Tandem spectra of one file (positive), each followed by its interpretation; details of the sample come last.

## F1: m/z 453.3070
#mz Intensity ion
215.1390 100 C10H19N2O3+
70.0658 99 C4H8N+
211.1805 79 C12H23N2O+
154.1590 77 C10H20N+
195.1492 61 C11H19N2O+
340.2229 56
239.1753 51 C13H23N2O2+
98.0968 33 C6H12N+
223.1442 17 C12H19N2O2+
86.0969 9 C5H12N+
-> C23H41N4O5+; most likely C23H40N4O5 as [M+H]+. No structure assigned. Estimated probability 0.94. RT = 2.2 min

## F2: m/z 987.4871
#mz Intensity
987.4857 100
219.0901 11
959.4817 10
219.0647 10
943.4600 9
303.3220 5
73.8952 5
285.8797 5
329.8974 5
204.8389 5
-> Unassigned. RT = 2.2 min

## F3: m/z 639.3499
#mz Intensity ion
201.1388 100 C13H17N2+
132.0809 98 C9H10N+
257.1287 54 C15H17N2O2+
229.1329 46 C12H15N5+•
70.0658 25 C4H8N+
167.0815 17 C8H11N2O2+
229.1553 15 C11H21N2O3+
84.0812 14 C5H10N+
303.3412 9
411.2021 8
-> C33H47N6O7+; most likely C33H46N6O7 as [M+H]+. No structure assigned. Estimated probability 0.96. RT = 2.2 min

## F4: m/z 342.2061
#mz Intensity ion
178.1590 100 C12H20N+
342.2064 70 C21H28NO3+ (precursor)
136.0619 28
123.0442 24 C7H7O2+
147.0440 14 C9H7O2+
119.0493 12 C8H7O+
165.0545 11 C9H9O3+
310.1678 4
95.0495 3
91.0546 3
-> The ion is C21H28NO3+. Class: Phenylpropanoic acids. Estimated probability 0.98. RT = 2.2 min

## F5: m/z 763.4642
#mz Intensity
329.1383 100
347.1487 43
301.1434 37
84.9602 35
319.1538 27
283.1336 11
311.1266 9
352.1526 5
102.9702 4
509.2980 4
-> Not annotated. RT = 2.2 min

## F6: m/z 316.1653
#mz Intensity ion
298.1549 100 C17H20N3O2+ (loss of H2O)
175.0866 69 C10H11N2O+
171.1127 52 C8H15N2O2+
121.0650 48
316.1656 42 C17H22N3O3+ (precursor)
157.0760 38 C10H9N2+
270.1599 35 C16H20N3O+ (loss of CH2O2)
243.1490 31 C15H19N2O+ (loss of C2H3NO2)
158.0601 30 C10H8NO+
146.0600 28 C9H8NO+
-> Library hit: CC(C)CC1NC(=O)C2CC3(O)c4ccccc4NC3N2C1=O; C17H21N3O3; [M+H]+. Stereochemistry is not determined. Belongs to Indoles and derivatives. RT = 2.2 min

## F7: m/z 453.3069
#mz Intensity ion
215.1390 100 C10H19N2O3+
70.0657 85 C4H8N+
211.1804 78 C12H23N2O+
154.1590 74 C10H20N+
195.1492 58 C11H19N2O+
239.1753 52 C13H23N2O2+
340.2230 51 C17H30N3O4+
98.0969 29 C6H12N+
223.1442 18 C12H19N2O2+
86.0970 8 C5H12N+
-> C23H41N4O5+; most likely C23H40N4O5 as [M+H]+. No structure assigned. Estimated probability 0.94. RT = 2.3 min

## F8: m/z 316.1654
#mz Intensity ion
298.1547 100
175.0866 69 C10H11N2O+
171.1127 50 C8H15N2O2+
316.1650 41 C17H22N3O3+ (precursor)
157.0760 40 C10H9N2+
270.1597 37
158.0600 31 C10H8NO+
243.1491 31 C15H19N2O+ (loss of C2H3NO2)
86.0969 30 C5H12N+
155.1178 29 C8H15N2O+
-> Level 2: C17H21N3O3 | [M+H]+ | CC(C)CC1NC(=O)C2CC3(O)c4ccccc4NC3N2C1=O Stereochemistry is not determined. Class: Organoheterocyclic compounds / Indoles and derivatives. RT = 2.3 min

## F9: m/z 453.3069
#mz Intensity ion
154.1590 100 C10H20N+
70.0658 97 C4H8N+
215.1391 91 C10H19N2O3+
211.1805 85 C12H23N2O+
239.1755 56 C13H23N2O2+
195.1491 52 C11H19N2O+
340.2229 48
98.0968 35 C6H12N+
86.0969 17 C5H12N+
223.1440 17 C12H19N2O2+
-> C23H41N4O5+; most likely C23H40N4O5 as [M+H]+. No structure assigned. Estimated probability 0.93. RT = 2.4 min

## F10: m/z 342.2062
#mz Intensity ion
342.2065 100 C21H28NO3+ (precursor)
178.1590 100 C12H20N+
136.0618 66
123.0443 21 C7H7O2+
119.0495 10 C8H7O+
147.0441 9 C9H7O2+
310.1664 9
165.0546 8 C9H9O3+
91.0545 5 C7H7+
121.0651 3
-> The ion is C21H28NO3+. Estimated probability 0.98. RT = 2.4 min

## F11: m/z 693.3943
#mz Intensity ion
693.3937 100 C35H54N6NaO7+ (precursor)
580.3119 73 C29H43N5NaO6+
433.2427 62
336.1895 20
534.3015 11
382.1729 9 C16H24N5O6+
70.0655 8 C4H8N+
219.0902 7 C13H12N2Na+
239.1367 7 C10H20N2NaO3+
219.0662 6
-> C35H54N6NaO7+; most likely C35H54N6O7 as [M+Na]+. No structure assigned. Class: Polypeptides. Estimated probability 0.97. RT = 2.4 min.
Structure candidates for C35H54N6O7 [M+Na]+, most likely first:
  CC(C)CC(NC(=O)C(Cc1ccccc1)NC(=O)C1CCCN1C(=O)C1CCCN1C(=O)C(NC(=O)C(N)C(C)C)C(C)C)C(=O)O, p=0.45
  CCC(C)C(NC(=O)C(Cc1ccccc1)NC(=O)C1CCCN1C(=O)C1CCCN1C(=O)C(NC(=O)C(N)C(C)C)C(C)C)C(=O)O (in silico), p=0.05
  not listed, p=0.50

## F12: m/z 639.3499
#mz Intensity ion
201.1386 100 C13H17N2+
132.0808 93 C9H10N+
257.1284 60 C15H17N2O2+
229.1333 46 C14H17N2O+
70.0657 22 C4H8N+
167.0818 15 C8H11N2O2+
84.0813 15 C5H10N+
395.2275 11
229.1557 10 C11H21N2O3+
411.2044 8 C22H27N4O4+
-> C33H47N6O7+; most likely C33H46N6O7 as [M+H]+. No structure assigned. Estimated probability 0.97. RT = 2.4 min

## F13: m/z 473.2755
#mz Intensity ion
70.0657 100 C4H8N+
229.1545 42 C11H21N2O3+
217.1333 16 C13H17N2O+
120.0808 8 C8H10N+
174.1277 7 C12H16N+
231.1483 6
215.1390 6 C10H19N2O3+
245.1290 6 C14H17N2O2+
473.2696 3
259.1435 3
-> C25H37N4O5+; most likely C25H36N4O5 as [M+H]+. No structure assigned. Class: Polypeptides. Estimated probability 0.92. RT = 2.4 min.
Structure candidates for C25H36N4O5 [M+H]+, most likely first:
  CCC(C)C(NC(=O)C1CCCN1C(=O)C(Cc1ccccc1)NC(=O)C1CCCN1)C(=O)O (in silico), p=0.16
  CC(C)CC(NC(=O)C1CCCN1C(=O)C(Cc1ccccc1)NC(=O)C1CCCN1)C(=O)O (in silico), p=0.05
  not listed, p=0.79

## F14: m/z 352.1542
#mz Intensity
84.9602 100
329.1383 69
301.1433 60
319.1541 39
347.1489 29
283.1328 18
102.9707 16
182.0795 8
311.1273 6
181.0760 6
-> Unknown. RT = 2.4 min

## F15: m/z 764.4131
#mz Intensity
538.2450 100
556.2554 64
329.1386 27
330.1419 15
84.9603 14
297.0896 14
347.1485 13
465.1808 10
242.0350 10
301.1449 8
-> No confident match or formula. RT = 2.4 min

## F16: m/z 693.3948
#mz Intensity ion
693.3951 100 C35H54N6NaO7+ (precursor)
580.3110 95 C29H43N5NaO6+
433.2422 74
336.1907 21 C15H27N3NaO4+
534.3035 13 C25H43N4NaO7+•
382.1733 11 C16H24N5O6+
70.0660 7 C4H8N+
138.0530 6 C5H9NNaO2+
235.1060 5 C10H16N2NaO3+
239.1366 5
-> C35H54N6NaO7+; most likely C35H54N6O7 as [M+Na]+. No structure assigned. Class: Polypeptides. Estimated probability 0.98. RT = 2.5 min.
Structure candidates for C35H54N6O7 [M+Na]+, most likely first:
  CC(C)CC(NC(=O)C(Cc1ccccc1)NC(=O)C1CCCN1C(=O)C1CCCN1C(=O)C(NC(=O)C(N)C(C)C)C(C)C)C(=O)O, p=0.45
  CCC(C)C(NC(=O)C(Cc1ccccc1)NC(=O)C1CCCN1C(=O)C1CCCN1C(=O)C(NC(=O)C(N)C(C)C)C(C)C)C(=O)O (in silico), p=0.05
  not listed, p=0.50

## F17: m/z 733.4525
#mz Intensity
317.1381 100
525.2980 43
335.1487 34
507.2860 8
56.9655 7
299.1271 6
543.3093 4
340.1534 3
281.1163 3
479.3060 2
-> Not annotated. RT = 2.5 min

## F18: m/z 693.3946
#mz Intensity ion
693.3941 100 C35H54N6NaO7+ (precursor)
580.3108 87 C29H43N5NaO6+
433.2416 67 C17H33N6O7+
336.1899 22 C15H27N3NaO4+
534.3041 14 C25H43N4NaO7+•
382.1737 9
70.0657 7 C4H8N+
303.3362 7
138.0529 6 C5H9NNaO2+
433.1748 5 C23H26N2NaO5+
-> C35H54N6NaO7+; most likely C35H54N6O7 as [M+Na]+. No structure assigned. Class: Polypeptides. Estimated probability 0.97. RT = 2.6 min.
Structure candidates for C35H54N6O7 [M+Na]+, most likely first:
  CC(C)CC(NC(=O)C(Cc1ccccc1)NC(=O)C1CCCN1C(=O)C1CCCN1C(=O)C(NC(=O)C(N)C(C)C)C(C)C)C(=O)O, p=0.45
  CCC(C)C(NC(=O)C(Cc1ccccc1)NC(=O)C1CCCN1C(=O)C1CCCN1C(=O)C(NC(=O)C(N)C(C)C)C(C)C)C(=O)O (in silico), p=0.05
  not listed, p=0.50

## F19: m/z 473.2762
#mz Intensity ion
70.0658 100 C4H8N+
120.0808 27 C8H10N+
217.1340 21 C13H17N2O+
217.0025 20
245.1287 17 C14H17N2O2+
473.2800 16 C25H37N4O5+ (precursor)
174.1282 12 C12H16N+
98.0605 11 C5H8NO+
231.1491 10 C14H19N2O+
279.1712 10 C15H23N2O3+
-> C25H37N4O5+; most likely C25H36N4O5 as [M+H]+. No structure assigned. Class: Polypeptides. Estimated probability 0.96. RT = 2.6 min.
Structure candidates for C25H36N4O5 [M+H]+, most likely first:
  CC(C)CC(NC(=O)C(Cc1ccccc1)NC(=O)C1CCCN1C(=O)C1CCCN1)C(=O)O (in silico), p=0.16
  CCC(C)C(NC(=O)C(Cc1ccccc1)NC(=O)C1CCCN1C(=O)C1CCCN1)C(=O)O (in silico), p=0.07
  not listed, p=0.77

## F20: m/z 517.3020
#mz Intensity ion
239.1754 100 C13H23N2O2+
211.1804 82 C12H23N2O+
154.1590 42 C10H20N+
132.0656 32 C5H10NO3+
245.1648 32 C15H21N2O+
120.0810 23 C8H10N+
98.0968 22 C6H12N+
86.0969 8 C5H12N+
303.3288 7
273.1600 7 C16H21N2O2+
-> The ion is C27H41N4O6+. Another ion of the same compound would help confirm this. Estimated probability 0.93. RT = 2.6 min

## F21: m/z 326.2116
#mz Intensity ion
326.2120 100 C21H28NO2+ (precursor)
178.1591 42 C12H20N+
103.0546 21 C8H7+
131.0492 19 C9H7O+
107.0495 17 C7H7O+
121.0651 8 C8H9O+
70.0657 6 C4H8N+
206.1908 5 C14H24N+
79.0547 4 C6H7+
151.0867 4
-> The ion is C21H28NO2+. Class: Phenylpropanoic acids. Estimated probability 0.99. RT = 2.6 min

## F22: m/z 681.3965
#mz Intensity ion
124.1122 100 C8H14N+
271.1801 51 C15H21N5+•
174.1272 28
70.0657 20 C4H8N+
229.1544 20 C11H21N2O3+
383.2271 15
681.3907 14 C36H53N6O7+ (precursor)
299.1763 11 C18H23N2O2+
155.0816 10 C7H11N2O2+
584.3432 8
-> C36H53N6O7+; most likely C36H52N6O7 as [M+H]+. No structure assigned. Estimated probability 0.94. RT = 2.6 min

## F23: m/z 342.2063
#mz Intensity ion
342.2067 100 C21H28NO3+ (precursor)
120.0810 39 C8H10N+
70.0658 26 C4H8N+
98.0605 18 C5H8NO+
126.0552 16 C6H8NO2+
194.1540 15 C12H20NO+
103.0545 10 C8H7+
195.1126 9
178.1588 8 C12H20N+
121.0648 8 C8H9O+
-> The ion is C21H28NO3+. Estimated probability 0.97. RT = 2.7 min

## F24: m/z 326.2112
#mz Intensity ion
326.2112 100 C21H28NO2+ (precursor)
178.1590 42 C12H20N+
103.0546 19 C8H7+
131.0492 16 C9H7O+
107.0494 16 C7H7O+
121.0653 4 C8H9O+
79.0548 4 C6H7+
105.0704 2 C8H9+
206.1902 2 C14H24N+
149.0596 2
-> The ion is C21H28NO2+. Class: Phenylpropanoic acids. Estimated probability 0.99. RT = 2.7 min

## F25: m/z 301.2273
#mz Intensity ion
301.2274 100 C19H29N2O+ (precursor)
181.1699 51 C11H21N2+
121.0650 50 C8H9O+
93.0704 3 C7H9+
105.0705 3 C8H9+
153.1388 2 C9H17N2+
103.0543 2 C8H7+
122.0681 2
107.0494 1
91.0545 1
-> C19H29N2O+; most likely C19H28N2O as [M+H]+. No structure assigned. Estimated probability 0.78. RT = 2.7 min

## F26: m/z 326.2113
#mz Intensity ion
326.2111 100 C21H28NO2+ (precursor)
178.1590 37 C12H20N+
103.0546 16 C8H7+
131.0492 14 C9H7O+
107.0494 13 C7H7O+
79.0548 3 C6H7+
121.0650 2 C8H9O+
105.0702 2 C8H9+
206.1903 1
226.1595 1
-> The ion is C21H28NO2+. Class: Phenylpropanoic acids. Estimated probability 0.99. RT = 2.8 min

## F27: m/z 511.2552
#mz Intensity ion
255.1127 100 C15H15N2O2+
227.1179 76 C14H15N2O+
217.1390 36
70.0657 32 C4H8N+
283.1087 21 C16H15N2O3+
303.3259 10
229.1551 9 C11H21N2O3+
130.0656 9 C9H8N+
145.0690 5
101.0971 5 C6H13O+
-> C27H35N4O6+; most likely C27H34N4O6 as [M+H]+. No structure assigned. Estimated probability 0.93. RT = 2.8 min

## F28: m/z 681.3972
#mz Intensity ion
124.1122 100 C8H14N+
271.1799 46 C15H21N5+•
174.1274 28 C12H16N+
229.1542 22
70.0656 21 C4H8N+
299.1749 18 C16H21N5O+•
681.3876 8
383.2272 8
479.8800 8
155.0813 7 C7H11N2O2+
-> C36H53N6O7+; most likely C36H52N6O7 as [M+H]+. No structure assigned. Estimated probability 0.92. RT = 2.8 min

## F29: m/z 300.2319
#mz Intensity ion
300.2323 100 C20H30NO+ (precursor)
121.0650 91 C8H9O+
180.1751 26 C12H22N+
105.0703 14 C8H9+
178.1591 10 C12H20N+
270.1852 9 C18H24NO+ (loss of C2H6)
256.1695 7 C17H22NO+ (loss of C3H8)
216.9580 7
122.0686 7
150.1278 6 C10H16N+
-> The ion is C20H30NO+. Estimated probability 0.99. RT = 2.8 min

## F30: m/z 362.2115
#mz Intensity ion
121.0650 100 C8H9O+
242.1538 64 C16H20NO+
362.2120 39 C24H28NO2+ (precursor)
216.8878 10
93.0702 7 C7H9+
91.0545 4
103.0544 4
214.1223 3
242.1234 3
303.3419 2
-> The ion is C24H28NO2+. Estimated probability 0.99. RT = 2.8 min

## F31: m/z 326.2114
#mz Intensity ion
326.2111 100 C21H28NO2+ (precursor)
178.1590 32 C12H20N+
103.0546 13 C8H7+
131.0492 11 C9H7O+
107.0495 11 C7H7O+
79.0548 3 C6H7+
121.0650 2 C8H9O+
226.1589 1 C16H20N+
105.0702 1
235.1562 1
-> The ion is C21H28NO2+. Class: Phenylpropanoic acids. Estimated probability 0.99. RT = 2.9 min

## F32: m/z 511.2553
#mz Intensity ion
255.1126 100 C15H15N2O2+
227.1177 86 C14H15N2O+
70.0657 36 C4H8N+
283.1080 23 C16H15N2O3+
130.0654 15 C9H8N+
303.3203 10
229.1541 9
227.0924 5
139.9770 4
362.3904 4
-> C27H35N4O6+; most likely C27H34N4O6 as [M+H]+. No structure assigned. Estimated probability 0.94. RT = 2.9 min

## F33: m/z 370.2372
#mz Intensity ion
206.1904 100 C14H24N+
370.2384 89 C23H32NO3+ (precursor)
123.0444 31 C7H7O2+
147.0441 17 C9H7O2+
136.0620 16
119.0494 13 C8H7O+
165.0550 11 C9H9O3+
219.0590 9
121.0651 8 C8H9O+
103.0546 6 C8H7+
-> The ion is C23H32NO3+. Estimated probability 0.99. RT = 2.9 min

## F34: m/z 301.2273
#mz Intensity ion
301.2274 100 C19H29N2O+ (precursor)
121.0650 54 C8H9O+
181.1699 53 C11H21N2+
93.0703 4 C7H9+
216.8820 2
105.0702 2
91.0550 1
122.0686 1
103.0546 1
-> Ion formula probably C19H29N2O+. Estimated probability 0.80. RT = 2.9 min

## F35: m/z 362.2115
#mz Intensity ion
362.2105 100 C24H28NO2+ (precursor)
121.0650 97 C8H9O+
242.1537 85 C16H20NO+
219.0583 9
93.0700 7 C7H9+
103.0547 5 C8H7+
105.0700 4 C8H9+
344.1906 3
339.1275 2
98.0968 2
-> The ion is C24H28NO2+. Estimated probability 0.99. RT = 2.9 min

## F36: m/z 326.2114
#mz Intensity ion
326.2110 100 C21H28NO2+ (precursor)
178.1589 32 C12H20N+
103.0546 12 C8H7+
107.0494 10 C7H7O+
131.0492 10 C9H7O+
79.0548 3 C6H7+
121.0650 2 C8H9O+
226.1587 1 C16H20N+
235.1564 1
105.0702 1
-> The ion is C21H28NO2+. Class: Phenylpropanoic acids. Estimated probability 0.99. RT = 3.0 min

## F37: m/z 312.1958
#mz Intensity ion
312.1951 100 C20H26NO2+ (precursor)
121.0650 64 C8H9O+
192.1747 45 C13H22N+
164.1435 24 C11H18N+
103.0546 11 C8H7+
105.0702 9 C8H9+
107.0495 7 C7H7O+
131.0492 7 C9H7O+
226.1585 5
93.0704 4 C7H9+
-> C20H26NO2+; most likely C20H25NO2 as [M+H]+. No structure assigned. Estimated probability 0.74. RT = 3.0 min

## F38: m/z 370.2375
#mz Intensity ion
370.2373 100 C23H32NO3+ (precursor)
206.1903 56 C14H24N+
123.0440 13 C7H7O2+
164.0930 11
222.1855 8 C14H24NO+
190.1586 8 C13H20N+
140.1430 7 C9H18N+
105.0701 7 C8H9+
103.0544 7 C8H7+
119.0494 6 C8H7O+
-> The ion is C23H32NO3+. Estimated probability 0.99. RT = 3.0 min

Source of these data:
Organism or sample type: Staphylococcus
Acquired on: Q Exactive HF
Preparation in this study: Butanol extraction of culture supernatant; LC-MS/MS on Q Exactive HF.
Study design: Butanol-extracted peptides from bacterial culture supernatants of Staphylococcus were analysed by non-targeted LC-MS/MS. The design includes heterologous expression of an antimicrobial peptide gene cluster and knockouts of individual cluster genes, plus cultures in different media.
Medium: BHI
Dataset: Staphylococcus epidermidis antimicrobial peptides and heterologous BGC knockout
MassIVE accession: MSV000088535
